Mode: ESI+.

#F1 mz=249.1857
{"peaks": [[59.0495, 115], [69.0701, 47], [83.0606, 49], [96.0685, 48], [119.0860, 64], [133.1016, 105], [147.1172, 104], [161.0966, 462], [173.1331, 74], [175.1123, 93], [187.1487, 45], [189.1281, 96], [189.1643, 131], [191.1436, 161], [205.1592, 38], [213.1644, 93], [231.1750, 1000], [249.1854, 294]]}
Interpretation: Likely formula C16H24O2 ([M+H]+, ion C16H25O2+). tR 15.2 min.
Peak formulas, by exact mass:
249.1854 C16H25O2+ (precursor)
231.1750 C16H23O+ (loss of H2O)
213.1644 C16H21+ (loss of 2 H2O)
191.1436 C13H19O+ (loss of C3H6O)
189.1643 C14H21+ (loss of C2H4O2)
189.1281 C13H17O+ (loss of C3H8O)
187.1487 C14H19+ (loss of C2H6O2)
175.1123 C12H15O+ (loss of C4H10O)
173.1331 C13H17+ (loss of C3H8O2)
161.0966 C11H13O+ (loss of C5H12O)
147.1172 C11H15+ (loss of C5H10O2)
133.1016 C10H13+ (loss of C6H12O2)
119.0860 C9H11+ (loss of C7H14O2)
69.0701 C5H9+ (loss of C11H16O2)
59.0495 C3H7O+ (loss of C13H18O)

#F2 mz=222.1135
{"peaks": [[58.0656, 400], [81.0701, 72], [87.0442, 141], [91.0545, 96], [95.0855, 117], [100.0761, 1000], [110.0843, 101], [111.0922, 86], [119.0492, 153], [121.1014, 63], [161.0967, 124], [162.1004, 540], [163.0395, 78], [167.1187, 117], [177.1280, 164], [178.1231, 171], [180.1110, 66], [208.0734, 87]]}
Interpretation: Composition C12H16NO3+; not identified further. tR 14.6 min.
Peak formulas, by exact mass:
178.1231 C11H16NO+ (loss of CO2)
163.0395 C9H7O3+ (loss of C3H9N)
161.0967 C11H13O+ (loss of CH3NO2)
121.1014 C9H13+ (loss of C3H3NO3)
119.0492 C8H7O+ (loss of C4H9NO2)
100.0761 C5H10NO+ (loss of C7H6O2)
95.0855 C7H11+ (loss of C5H5NO3)
91.0545 C7H7+ (loss of C5H9NO3)
87.0442 C4H7O2+ (loss of C8H9NO)
81.0701 C6H9+ (loss of C6H7NO3)
58.0656 C3H8N+ (loss of C9H8O3)

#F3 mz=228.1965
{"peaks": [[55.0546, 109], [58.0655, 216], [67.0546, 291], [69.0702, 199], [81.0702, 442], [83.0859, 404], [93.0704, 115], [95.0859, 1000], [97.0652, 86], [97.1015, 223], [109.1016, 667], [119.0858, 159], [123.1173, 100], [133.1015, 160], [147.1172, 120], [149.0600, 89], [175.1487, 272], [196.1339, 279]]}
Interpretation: Composition C13H26NO2+; not identified further. Class: Fatty Acyls. tR 15.0 min.
Peak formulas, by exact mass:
175.1487 C13H19+ (loss of 2 H2O + NH3)
147.1172 C11H15+ (loss of C2H11NO2)
133.1015 C10H13+ (loss of C3H13NO2)
123.1173 C9H15+ (loss of C4H11NO2)
119.0858 C9H11+ (loss of C4H15NO2)
109.1016 C8H13+ (loss of C5H13NO2)
97.1015 C7H13+ (loss of C6H13NO2)
97.0652 C6H9O+ (loss of C7H17NO)
95.0859 C7H11+ (loss of C6H15NO2)
93.0704 C7H9+ (loss of C6H17NO2)
83.0859 C6H11+ (loss of C7H15NO2)
81.0702 C6H9+ (loss of C7H17NO2)
69.0702 C5H9+ (loss of C8H17NO2)
67.0546 C5H7+ (loss of C8H19NO2)
58.0655 C3H8N+ (loss of C10H18O2)
55.0546 C4H7+ (loss of C9H19NO2)

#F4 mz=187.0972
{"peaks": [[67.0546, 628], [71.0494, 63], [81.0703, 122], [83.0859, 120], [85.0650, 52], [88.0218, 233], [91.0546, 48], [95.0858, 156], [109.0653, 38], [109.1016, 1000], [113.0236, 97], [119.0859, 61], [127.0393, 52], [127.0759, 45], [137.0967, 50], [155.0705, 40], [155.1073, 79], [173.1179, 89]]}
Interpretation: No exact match. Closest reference: FA 9:2 ([M+H]+ 155.1067), shifted by +31.9898 (+O2). That gives C9H14O4 ([M+H]+). Probably two more oxygens; the site is not known. The formula is firmer than the structure. tR 14.5 min.
Peak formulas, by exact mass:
155.0705 C8H11O3+ (loss of CH4O)
127.0759 C7H11O2+ (loss of C2H4O2)
127.0393 C6H7O3+ (loss of C3H8O)
109.1016 C8H13+ (loss of CH2O4)
109.0653 C7H9O+ (loss of C2H6O3)
95.0858 C7H11+ (loss of C2H4O4)
91.0546 C7H7+ (loss of C2H8O4)
85.0650 C5H9O+ (loss of C4H6O3)
83.0859 C6H11+ (loss of C3H4O4)
81.0703 C6H9+ (loss of C3H6O4)
71.0494 C4H7O+ (loss of C5H8O3)
67.0546 C5H7+ (loss of C4H8O4)

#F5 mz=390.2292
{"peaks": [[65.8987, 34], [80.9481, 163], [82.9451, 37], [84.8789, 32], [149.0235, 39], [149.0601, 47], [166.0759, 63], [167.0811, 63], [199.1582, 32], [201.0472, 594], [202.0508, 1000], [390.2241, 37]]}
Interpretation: Not annotated. tR 14.7 min.

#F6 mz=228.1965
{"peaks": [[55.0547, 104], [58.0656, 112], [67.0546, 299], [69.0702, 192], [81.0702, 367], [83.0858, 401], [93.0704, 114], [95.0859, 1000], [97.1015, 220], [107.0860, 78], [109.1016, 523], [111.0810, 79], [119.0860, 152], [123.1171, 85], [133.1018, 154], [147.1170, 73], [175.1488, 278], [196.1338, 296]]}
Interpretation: Composition C13H26NO2+; not identified further. tR 14.9 min.
Peak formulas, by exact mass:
175.1488 C13H19+ (loss of 2 H2O + NH3)
147.1170 C11H15+ (loss of C2H11NO2)
133.1018 C10H13+ (loss of C3H13NO2)
123.1171 C9H15+ (loss of C4H11NO2)
119.0860 C9H11+ (loss of C4H15NO2)
111.0810 C7H11O+ (loss of C6H15NO)
109.1016 C8H13+ (loss of C5H13NO2)
107.0860 C8H11+ (loss of C5H15NO2)
97.1015 C7H13+ (loss of C6H13NO2)
95.0859 C7H11+ (loss of C6H15NO2)
93.0704 C7H9+ (loss of C6H17NO2)
83.0858 C6H11+ (loss of C7H15NO2)
81.0702 C6H9+ (loss of C7H17NO2)
69.0702 C5H9+ (loss of C8H17NO2)
67.0546 C5H7+ (loss of C8H19NO2)
58.0656 C3H8N+ (loss of C10H18O2)
55.0547 C4H7+ (loss of C9H19NO2)

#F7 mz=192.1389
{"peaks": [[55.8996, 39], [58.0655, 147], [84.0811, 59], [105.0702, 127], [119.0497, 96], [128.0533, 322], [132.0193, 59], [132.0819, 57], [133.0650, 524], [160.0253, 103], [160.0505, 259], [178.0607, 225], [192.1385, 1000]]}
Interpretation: Composition C12H18NO+; not identified further. tR 15.3 min.
Peak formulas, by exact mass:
192.1385 C12H18NO+ (precursor)
133.0650 C9H9O+ (loss of C3H9N)
132.0819 C9H10N+ (loss of C3H8O)
119.0497 C8H7O+ (loss of C4H11N)
105.0702 C8H9+ (loss of C4H9NO)
84.0811 C5H10N+ (loss of C7H8O)
58.0655 C3H8N+ (loss of C9H10O)

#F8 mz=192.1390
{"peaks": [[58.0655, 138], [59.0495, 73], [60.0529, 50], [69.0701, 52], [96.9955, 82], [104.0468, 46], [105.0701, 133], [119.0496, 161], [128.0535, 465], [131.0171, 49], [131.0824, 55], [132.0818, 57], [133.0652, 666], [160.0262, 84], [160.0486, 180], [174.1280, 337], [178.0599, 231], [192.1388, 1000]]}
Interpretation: Composition C12H18NO+; not identified further. tR 14.7 min.
Peak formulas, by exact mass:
192.1388 C12H18NO+ (precursor)
174.1280 C12H16N+ (loss of H2O)
133.0652 C9H9O+ (loss of C3H9N)
132.0818 C9H10N+ (loss of C3H8O)
119.0496 C8H7O+ (loss of C4H11N)
105.0701 C8H9+ (loss of C4H9NO)
69.0701 C5H9+ (loss of C7H9NO)
59.0495 C3H7O+ (loss of C9H11N)
58.0655 C3H8N+ (loss of C9H10O)

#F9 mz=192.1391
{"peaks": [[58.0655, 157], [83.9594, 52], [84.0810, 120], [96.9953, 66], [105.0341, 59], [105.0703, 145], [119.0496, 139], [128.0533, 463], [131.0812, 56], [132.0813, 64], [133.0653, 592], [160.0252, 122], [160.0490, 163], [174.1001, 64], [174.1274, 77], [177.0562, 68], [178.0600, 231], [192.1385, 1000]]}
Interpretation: Composition C12H18NO+; not identified further. tR 14.8 min.
Peak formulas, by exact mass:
192.1385 C12H18NO+ (precursor)
174.1274 C12H16N+ (loss of H2O)
133.0653 C9H9O+ (loss of C3H9N)
132.0813 C9H10N+ (loss of C3H8O)
119.0496 C8H7O+ (loss of C4H11N)
105.0703 C8H9+ (loss of C4H9NO)
105.0341 C7H5O+ (loss of C5H13N)
84.0810 C5H10N+ (loss of C7H8O)
58.0655 C3H8N+ (loss of C9H10O)

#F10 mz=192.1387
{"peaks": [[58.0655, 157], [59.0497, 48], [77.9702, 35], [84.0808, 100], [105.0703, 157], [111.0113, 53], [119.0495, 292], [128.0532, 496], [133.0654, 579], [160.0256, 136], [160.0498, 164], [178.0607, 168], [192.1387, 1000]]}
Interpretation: Composition C12H18NO+; not identified further. tR 14.5 min.
Peak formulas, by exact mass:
192.1387 C12H18NO+ (precursor)
133.0654 C9H9O+ (loss of C3H9N)
119.0495 C8H7O+ (loss of C4H11N)
105.0703 C8H9+ (loss of C4H9NO)
84.0808 C5H10N+ (loss of C7H8O)
59.0497 C3H7O+ (loss of C9H11N)
58.0655 C3H8N+ (loss of C9H10O)

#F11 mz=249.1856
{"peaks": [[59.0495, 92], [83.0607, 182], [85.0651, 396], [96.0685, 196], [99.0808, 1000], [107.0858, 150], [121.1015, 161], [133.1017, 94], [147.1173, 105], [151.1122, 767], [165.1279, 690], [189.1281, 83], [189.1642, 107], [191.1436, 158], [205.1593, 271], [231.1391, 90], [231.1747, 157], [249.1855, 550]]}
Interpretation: Composition C16H25O2+; not identified further. tR 14.9 min.
Peak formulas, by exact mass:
249.1855 C16H25O2+ (precursor)
231.1747 C16H23O+ (loss of H2O)
205.1593 C14H21O+ (loss of C2H4O)
191.1436 C13H19O+ (loss of C3H6O)
189.1642 C14H21+ (loss of C2H4O2)
189.1281 C13H17O+ (loss of C3H8O)
165.1279 C11H17O+ (loss of C5H8O)
151.1122 C10H15O+ (loss of C6H10O)
147.1173 C11H15+ (loss of C5H10O2)
133.1017 C10H13+ (loss of C6H12O2)
121.1015 C9H13+ (loss of C7H12O2)
107.0858 C8H11+ (loss of C8H14O2)
99.0808 C6H11O+ (loss of C10H14O)
85.0651 C5H9O+ (loss of C11H16O)
59.0495 C3H7O+ (loss of C13H18O)

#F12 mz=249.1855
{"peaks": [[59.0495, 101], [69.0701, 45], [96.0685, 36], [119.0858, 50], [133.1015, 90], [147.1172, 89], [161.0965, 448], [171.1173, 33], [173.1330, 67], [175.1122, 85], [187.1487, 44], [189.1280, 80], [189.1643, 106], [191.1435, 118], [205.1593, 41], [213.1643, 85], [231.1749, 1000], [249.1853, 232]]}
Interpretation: Likely formula C16H24O2 ([M+H]+, ion C16H25O2+). tR 15.2 min.
Peak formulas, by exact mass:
249.1853 C16H25O2+ (precursor)
231.1749 C16H23O+ (loss of H2O)
213.1643 C16H21+ (loss of 2 H2O)
205.1593 C14H21O+ (loss of C2H4O)
191.1435 C13H19O+ (loss of C3H6O)
189.1643 C14H21+ (loss of C2H4O2)
189.1280 C13H17O+ (loss of C3H8O)
187.1487 C14H19+ (loss of C2H6O2)
175.1122 C12H15O+ (loss of C4H10O)
173.1330 C13H17+ (loss of C3H8O2)
161.0965 C11H13O+ (loss of C5H12O)
147.1172 C11H15+ (loss of C5H10O2)
133.1015 C10H13+ (loss of C6H12O2)
119.0858 C9H11+ (loss of C7H14O2)
69.0701 C5H9+ (loss of C11H16O2)
59.0495 C3H7O+ (loss of C13H18O)
Structure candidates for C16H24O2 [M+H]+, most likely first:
0.13 CC1=C2CC3CC(CO)C(C)C2(CC1=O)C3(C)C
0.08 CCCC1CCC2=C(CCC3(C)C2=CCC3O)O1
0.04 CC1(C)CCCC2(C)C1=CC(=O)C1(C)OCCC21
0.75 not listed

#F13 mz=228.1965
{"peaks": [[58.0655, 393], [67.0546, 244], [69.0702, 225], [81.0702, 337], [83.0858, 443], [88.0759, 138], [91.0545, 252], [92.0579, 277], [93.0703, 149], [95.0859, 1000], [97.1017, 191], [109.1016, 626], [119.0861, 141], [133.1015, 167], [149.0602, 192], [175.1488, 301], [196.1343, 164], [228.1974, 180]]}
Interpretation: Composition C13H26NO2+; not identified further. tR 15.1 min.
Peak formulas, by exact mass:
228.1974 C13H26NO2+ (precursor)
175.1488 C13H19+ (loss of 2 H2O + NH3)
133.1015 C10H13+ (loss of C3H13NO2)
119.0861 C9H11+ (loss of C4H15NO2)
109.1016 C8H13+ (loss of C5H13NO2)
97.1017 C7H13+ (loss of C6H13NO2)
95.0859 C7H11+ (loss of C6H15NO2)
93.0703 C7H9+ (loss of C6H17NO2)
91.0545 C7H7+ (loss of C6H19NO2)
83.0858 C6H11+ (loss of C7H15NO2)
81.0702 C6H9+ (loss of C7H17NO2)
69.0702 C5H9+ (loss of C8H17NO2)
67.0546 C5H7+ (loss of C8H19NO2)

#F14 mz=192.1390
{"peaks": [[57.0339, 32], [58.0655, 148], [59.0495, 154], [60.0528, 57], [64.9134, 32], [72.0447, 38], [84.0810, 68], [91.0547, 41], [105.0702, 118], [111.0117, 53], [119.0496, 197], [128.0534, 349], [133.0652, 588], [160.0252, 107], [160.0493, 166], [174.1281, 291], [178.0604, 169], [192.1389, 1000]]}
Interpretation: Composition C12H18NO+; not identified further. tR 14.6 min.
Peak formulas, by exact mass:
192.1389 C12H18NO+ (precursor)
174.1281 C12H16N+ (loss of H2O)
133.0652 C9H9O+ (loss of C3H9N)
119.0496 C8H7O+ (loss of C4H11N)
105.0702 C8H9+ (loss of C4H9NO)
91.0547 C7H7+ (loss of C5H11NO)
84.0810 C5H10N+ (loss of C7H8O)
72.0447 C3H6NO+ (loss of C9H12)
59.0495 C3H7O+ (loss of C9H11N)
58.0655 C3H8N+ (loss of C9H10O)
57.0339 C3H5O+ (loss of C9H13N)

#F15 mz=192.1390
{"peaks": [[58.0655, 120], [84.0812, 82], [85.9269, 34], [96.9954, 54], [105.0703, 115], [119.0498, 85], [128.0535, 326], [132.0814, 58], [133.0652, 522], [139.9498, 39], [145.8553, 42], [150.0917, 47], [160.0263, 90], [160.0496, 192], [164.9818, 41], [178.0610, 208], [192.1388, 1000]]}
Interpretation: Composition C12H18NO+; not identified further. tR 15.1 min.
Peak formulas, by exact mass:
192.1388 C12H18NO+ (precursor)
150.0917 C9H12NO+ (loss of C3H6)
133.0652 C9H9O+ (loss of C3H9N)
132.0814 C9H10N+ (loss of C3H8O)
119.0498 C8H7O+ (loss of C4H11N)
105.0703 C8H9+ (loss of C4H9NO)
84.0812 C5H10N+ (loss of C7H8O)
58.0655 C3H8N+ (loss of C9H10O)

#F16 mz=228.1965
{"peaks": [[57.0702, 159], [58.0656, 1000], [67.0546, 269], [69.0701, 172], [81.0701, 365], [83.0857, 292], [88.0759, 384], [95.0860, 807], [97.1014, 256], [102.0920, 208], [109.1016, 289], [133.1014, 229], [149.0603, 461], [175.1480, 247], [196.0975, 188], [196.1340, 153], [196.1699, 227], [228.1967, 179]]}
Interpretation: Composition C13H26NO2+; not identified further. tR 14.7 min.
Peak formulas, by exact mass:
228.1967 C13H26NO2+ (precursor)
196.1699 C12H22NO+ (loss of CH4O)
175.1480 C13H19+ (loss of 2 H2O + NH3)
133.1014 C10H13+ (loss of C3H13NO2)
109.1016 C8H13+ (loss of C5H13NO2)
97.1014 C7H13+ (loss of C6H13NO2)
95.0860 C7H11+ (loss of C6H15NO2)
83.0857 C6H11+ (loss of C7H15NO2)
81.0701 C6H9+ (loss of C7H17NO2)
69.0701 C5H9+ (loss of C8H17NO2)
67.0546 C5H7+ (loss of C8H19NO2)
57.0702 C4H9+ (loss of C9H17NO2)

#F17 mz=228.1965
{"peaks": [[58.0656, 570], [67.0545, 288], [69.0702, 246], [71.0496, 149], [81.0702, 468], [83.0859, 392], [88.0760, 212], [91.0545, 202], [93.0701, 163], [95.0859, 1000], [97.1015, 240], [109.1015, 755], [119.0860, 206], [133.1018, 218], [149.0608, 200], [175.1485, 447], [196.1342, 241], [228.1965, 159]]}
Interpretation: Composition C13H26NO2+; not identified further. tR 15.1 min.
Peak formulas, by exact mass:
228.1965 C13H26NO2+ (precursor)
175.1485 C13H19+ (loss of 2 H2O + NH3)
133.1018 C10H13+ (loss of C3H13NO2)
119.0860 C9H11+ (loss of C4H15NO2)
109.1015 C8H13+ (loss of C5H13NO2)
97.1015 C7H13+ (loss of C6H13NO2)
95.0859 C7H11+ (loss of C6H15NO2)
93.0701 C7H9+ (loss of C6H17NO2)
91.0545 C7H7+ (loss of C6H19NO2)
83.0859 C6H11+ (loss of C7H15NO2)
81.0702 C6H9+ (loss of C7H17NO2)
71.0496 C4H7O+ (loss of C9H19NO)
69.0702 C5H9+ (loss of C8H17NO2)
67.0545 C5H7+ (loss of C8H19NO2)

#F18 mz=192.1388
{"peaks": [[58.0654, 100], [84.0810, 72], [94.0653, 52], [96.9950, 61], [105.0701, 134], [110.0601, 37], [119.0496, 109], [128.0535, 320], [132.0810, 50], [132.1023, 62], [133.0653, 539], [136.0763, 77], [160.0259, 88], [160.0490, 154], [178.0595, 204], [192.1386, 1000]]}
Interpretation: Composition C12H18NO+; not identified further. tR 15.1 min.
Peak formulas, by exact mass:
192.1386 C12H18NO+ (precursor)
136.0763 C8H10NO+ (loss of C4H8)
133.0653 C9H9O+ (loss of C3H9N)
132.0810 C9H10N+ (loss of C3H8O)
119.0496 C8H7O+ (loss of C4H11N)
110.0601 C6H8NO+ (loss of C6H10)
105.0701 C8H9+ (loss of C4H9NO)
94.0653 C6H8N+ (loss of C6H10O)
84.0810 C5H10N+ (loss of C7H8O)
58.0654 C3H8N+ (loss of C9H10O)

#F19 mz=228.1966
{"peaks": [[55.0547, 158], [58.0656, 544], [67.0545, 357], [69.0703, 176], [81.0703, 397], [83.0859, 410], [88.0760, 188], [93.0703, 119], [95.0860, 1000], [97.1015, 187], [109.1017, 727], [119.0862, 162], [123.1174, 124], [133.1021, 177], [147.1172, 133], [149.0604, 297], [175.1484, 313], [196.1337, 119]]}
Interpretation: Composition C13H26NO2+; not identified further. tR 14.8 min.
Peak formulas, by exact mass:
175.1484 C13H19+ (loss of 2 H2O + NH3)
147.1172 C11H15+ (loss of C2H11NO2)
133.1021 C10H13+ (loss of C3H13NO2)
123.1174 C9H15+ (loss of C4H11NO2)
119.0862 C9H11+ (loss of C4H15NO2)
109.1017 C8H13+ (loss of C5H13NO2)
97.1015 C7H13+ (loss of C6H13NO2)
95.0860 C7H11+ (loss of C6H15NO2)
93.0703 C7H9+ (loss of C6H17NO2)
83.0859 C6H11+ (loss of C7H15NO2)
81.0703 C6H9+ (loss of C7H17NO2)
69.0703 C5H9+ (loss of C8H17NO2)
67.0545 C5H7+ (loss of C8H19NO2)
55.0547 C4H7+ (loss of C9H19NO2)

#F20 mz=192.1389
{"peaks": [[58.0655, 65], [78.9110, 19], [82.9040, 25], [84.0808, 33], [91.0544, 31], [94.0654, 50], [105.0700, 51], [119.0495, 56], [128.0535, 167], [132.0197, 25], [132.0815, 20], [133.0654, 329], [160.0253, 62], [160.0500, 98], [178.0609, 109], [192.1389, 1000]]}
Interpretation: Composition C12H18NO+; not identified further. tR 15.0 min.
Peak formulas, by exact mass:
192.1389 C12H18NO+ (precursor)
133.0654 C9H9O+ (loss of C3H9N)
132.0815 C9H10N+ (loss of C3H8O)
119.0495 C8H7O+ (loss of C4H11N)
105.0700 C8H9+ (loss of C4H9NO)
94.0654 C6H8N+ (loss of C6H10O)
91.0544 C7H7+ (loss of C5H11NO)
84.0808 C5H10N+ (loss of C7H8O)
58.0655 C3H8N+ (loss of C9H10O)

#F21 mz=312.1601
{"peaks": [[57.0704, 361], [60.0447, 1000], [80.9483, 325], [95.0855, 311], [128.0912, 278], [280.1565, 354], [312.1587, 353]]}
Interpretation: Composition C19H22NO3+; not identified further. tR 15.0 min.
Peak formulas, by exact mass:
312.1587 C19H22NO3+ (precursor)
95.0855 C7H11+
60.0447 C2H6NO+
57.0704 C4H9+
Structure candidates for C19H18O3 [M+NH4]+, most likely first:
0.26 Tanshinone Iia, Cc1coc2c1C(=O)C(=O)c1c-2ccc2c1CCCC2(C)C
0.74 not listed

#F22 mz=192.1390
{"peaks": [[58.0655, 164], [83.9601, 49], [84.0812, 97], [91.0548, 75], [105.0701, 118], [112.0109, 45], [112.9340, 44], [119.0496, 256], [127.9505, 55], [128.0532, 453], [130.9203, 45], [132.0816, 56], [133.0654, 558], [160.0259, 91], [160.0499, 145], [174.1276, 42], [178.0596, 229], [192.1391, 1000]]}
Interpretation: Composition C12H18NO+; not identified further. tR 14.6 min.
Peak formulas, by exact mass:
192.1391 C12H18NO+ (precursor)
174.1276 C12H16N+ (loss of H2O)
133.0654 C9H9O+ (loss of C3H9N)
132.0816 C9H10N+ (loss of C3H8O)
119.0496 C8H7O+ (loss of C4H11N)
105.0701 C8H9+ (loss of C4H9NO)
91.0548 C7H7+ (loss of C5H11NO)
84.0812 C5H10N+ (loss of C7H8O)
58.0655 C3H8N+ (loss of C9H10O)

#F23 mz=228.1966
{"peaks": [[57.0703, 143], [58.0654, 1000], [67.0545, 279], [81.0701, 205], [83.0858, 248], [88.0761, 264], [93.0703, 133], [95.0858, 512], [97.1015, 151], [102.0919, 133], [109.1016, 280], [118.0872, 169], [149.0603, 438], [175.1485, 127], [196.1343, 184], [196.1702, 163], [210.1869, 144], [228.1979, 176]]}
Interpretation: Composition C13H26NO2+; not identified further. tR 14.6 min.
Peak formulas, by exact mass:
228.1979 C13H26NO2+ (precursor)
196.1702 C12H22NO+ (loss of CH4O)
175.1485 C13H19+ (loss of 2 H2O + NH3)
118.0872 C5H12NO2+ (loss of C8H14)
109.1016 C8H13+ (loss of C5H13NO2)
102.0919 C5H12NO+ (loss of C8H14O)
97.1015 C7H13+ (loss of C6H13NO2)
95.0858 C7H11+ (loss of C6H15NO2)
93.0703 C7H9+ (loss of C6H17NO2)
88.0761 C4H10NO+ (loss of C9H16O)
83.0858 C6H11+ (loss of C7H15NO2)
81.0701 C6H9+ (loss of C7H17NO2)
67.0545 C5H7+ (loss of C8H19NO2)
58.0654 C3H8N+ (loss of C10H18O2)
57.0703 C4H9+ (loss of C9H17NO2)

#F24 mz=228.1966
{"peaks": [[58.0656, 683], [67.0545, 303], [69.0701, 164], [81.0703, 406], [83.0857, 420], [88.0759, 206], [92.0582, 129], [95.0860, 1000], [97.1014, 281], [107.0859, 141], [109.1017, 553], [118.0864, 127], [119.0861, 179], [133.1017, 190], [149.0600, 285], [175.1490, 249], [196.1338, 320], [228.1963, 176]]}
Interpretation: Composition C13H26NO2+; not identified further. tR 15.2 min.
Peak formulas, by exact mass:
228.1963 C13H26NO2+ (precursor)
175.1490 C13H19+ (loss of 2 H2O + NH3)
133.1017 C10H13+ (loss of C3H13NO2)
119.0861 C9H11+ (loss of C4H15NO2)
109.1017 C8H13+ (loss of C5H13NO2)
107.0859 C8H11+ (loss of C5H15NO2)
97.1014 C7H13+ (loss of C6H13NO2)
95.0860 C7H11+ (loss of C6H15NO2)
83.0857 C6H11+ (loss of C7H15NO2)
81.0703 C6H9+ (loss of C7H17NO2)
69.0701 C5H9+ (loss of C8H17NO2)
67.0545 C5H7+ (loss of C8H19NO2)

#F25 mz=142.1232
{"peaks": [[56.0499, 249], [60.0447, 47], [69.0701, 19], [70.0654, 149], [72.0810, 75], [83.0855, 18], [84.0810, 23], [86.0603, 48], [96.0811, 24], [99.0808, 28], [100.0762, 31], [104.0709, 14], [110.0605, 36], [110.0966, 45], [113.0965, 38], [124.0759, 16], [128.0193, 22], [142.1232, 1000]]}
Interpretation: Composition C8H16NO+; not identified further. tR 14.5 min.
Peak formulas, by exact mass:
142.1232 C8H16NO+ (precursor)
113.0965 C7H13O+ (loss of CH3N)
110.0966 C7H12N+ (loss of CH4O)
100.0762 C5H10NO+ (loss of C3H6)
99.0808 C6H11O+ (loss of C2H5N)
96.0811 C6H10N+ (loss of C2H6O)
86.0603 C4H8NO+ (loss of C4H8)
84.0810 C5H10N+ (loss of C3H6O)
83.0855 C6H11+ (loss of C2H5NO)
72.0810 C4H10N+ (loss of C4H6O)
70.0654 C4H8N+ (loss of C4H8O)
69.0701 C5H9+ (loss of C3H7NO)
60.0447 C2H6NO+ (loss of C6H10)
56.0499 C3H6N+ (loss of C5H10O)

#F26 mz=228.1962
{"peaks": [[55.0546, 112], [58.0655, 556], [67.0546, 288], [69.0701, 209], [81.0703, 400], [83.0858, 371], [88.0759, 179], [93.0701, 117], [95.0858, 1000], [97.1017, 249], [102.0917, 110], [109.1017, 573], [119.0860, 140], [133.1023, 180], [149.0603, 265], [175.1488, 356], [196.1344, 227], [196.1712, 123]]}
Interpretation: Composition C13H26NO2+; not identified further. tR 15.2 min.
Peak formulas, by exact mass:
175.1488 C13H19+ (loss of 2 H2O + NH3)
133.1023 C10H13+ (loss of C3H13NO2)
119.0860 C9H11+ (loss of C4H15NO2)
109.1017 C8H13+ (loss of C5H13NO2)
97.1017 C7H13+ (loss of C6H13NO2)
95.0858 C7H11+ (loss of C6H15NO2)
93.0701 C7H9+ (loss of C6H17NO2)
83.0858 C6H11+ (loss of C7H15NO2)
81.0703 C6H9+ (loss of C7H17NO2)
69.0701 C5H9+ (loss of C8H17NO2)
67.0546 C5H7+ (loss of C8H19NO2)
55.0546 C4H7+ (loss of C9H19NO2)

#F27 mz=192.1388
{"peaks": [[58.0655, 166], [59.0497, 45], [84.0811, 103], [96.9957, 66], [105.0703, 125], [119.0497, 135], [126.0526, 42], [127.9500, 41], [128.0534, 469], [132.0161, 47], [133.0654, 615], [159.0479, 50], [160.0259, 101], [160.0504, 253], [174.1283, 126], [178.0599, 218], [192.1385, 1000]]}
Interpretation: Composition C12H18NO+; not identified further. tR 14.8 min.
Peak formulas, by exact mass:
192.1385 C12H18NO+ (precursor)
174.1283 C12H16N+ (loss of H2O)
133.0654 C9H9O+ (loss of C3H9N)
119.0497 C8H7O+ (loss of C4H11N)
105.0703 C8H9+ (loss of C4H9NO)
84.0811 C5H10N+ (loss of C7H8O)
59.0497 C3H7O+ (loss of C9H11N)
58.0655 C3H8N+ (loss of C9H10O)

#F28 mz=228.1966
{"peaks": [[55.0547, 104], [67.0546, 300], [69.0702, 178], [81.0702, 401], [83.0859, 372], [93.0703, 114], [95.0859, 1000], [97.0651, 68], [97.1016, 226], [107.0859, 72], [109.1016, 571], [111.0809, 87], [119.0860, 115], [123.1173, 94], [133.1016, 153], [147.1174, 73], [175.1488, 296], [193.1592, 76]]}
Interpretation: Composition C13H26NO2+; not identified further. tR 14.8 min.
Peak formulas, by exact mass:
193.1592 C13H21O+ (loss of H2O + NH3)
175.1488 C13H19+ (loss of 2 H2O + NH3)
147.1174 C11H15+ (loss of C2H11NO2)
133.1016 C10H13+ (loss of C3H13NO2)
123.1173 C9H15+ (loss of C4H11NO2)
119.0860 C9H11+ (loss of C4H15NO2)
111.0809 C7H11O+ (loss of C6H15NO)
109.1016 C8H13+ (loss of C5H13NO2)
107.0859 C8H11+ (loss of C5H15NO2)
97.1016 C7H13+ (loss of C6H13NO2)
97.0651 C6H9O+ (loss of C7H17NO)
95.0859 C7H11+ (loss of C6H15NO2)
93.0703 C7H9+ (loss of C6H17NO2)
83.0859 C6H11+ (loss of C7H15NO2)
81.0702 C6H9+ (loss of C7H17NO2)
69.0702 C5H9+ (loss of C8H17NO2)
67.0546 C5H7+ (loss of C8H19NO2)
55.0547 C4H7+ (loss of C9H19NO2)

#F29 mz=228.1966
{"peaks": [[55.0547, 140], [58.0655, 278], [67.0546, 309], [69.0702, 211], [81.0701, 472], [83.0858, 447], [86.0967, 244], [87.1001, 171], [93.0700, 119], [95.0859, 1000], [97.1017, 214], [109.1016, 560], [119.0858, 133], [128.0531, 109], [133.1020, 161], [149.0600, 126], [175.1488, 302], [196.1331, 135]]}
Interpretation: Composition C13H26NO2+; not identified further. Class: Fatty Acyls. tR 15.0 min.
Peak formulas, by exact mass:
175.1488 C13H19+ (loss of 2 H2O + NH3)
133.1020 C10H13+ (loss of C3H13NO2)
119.0858 C9H11+ (loss of C4H15NO2)
109.1016 C8H13+ (loss of C5H13NO2)
97.1017 C7H13+ (loss of C6H13NO2)
95.0859 C7H11+ (loss of C6H15NO2)
93.0700 C7H9+ (loss of C6H17NO2)
86.0967 C5H12N+ (loss of C8H14O2)
83.0858 C6H11+ (loss of C7H15NO2)
81.0701 C6H9+ (loss of C7H17NO2)
69.0702 C5H9+ (loss of C8H17NO2)
67.0546 C5H7+ (loss of C8H19NO2)
58.0655 C3H8N+ (loss of C10H18O2)
55.0547 C4H7+ (loss of C9H19NO2)

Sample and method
MS platform: Q Exactive
Preparation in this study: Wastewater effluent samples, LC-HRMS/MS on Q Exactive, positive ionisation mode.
Method: positive mode LC-MS/MS Q Exactive
Material: wastewater effluent
Dataset: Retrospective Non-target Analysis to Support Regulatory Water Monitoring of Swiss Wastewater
Tags: wastewater, wastewater effluent
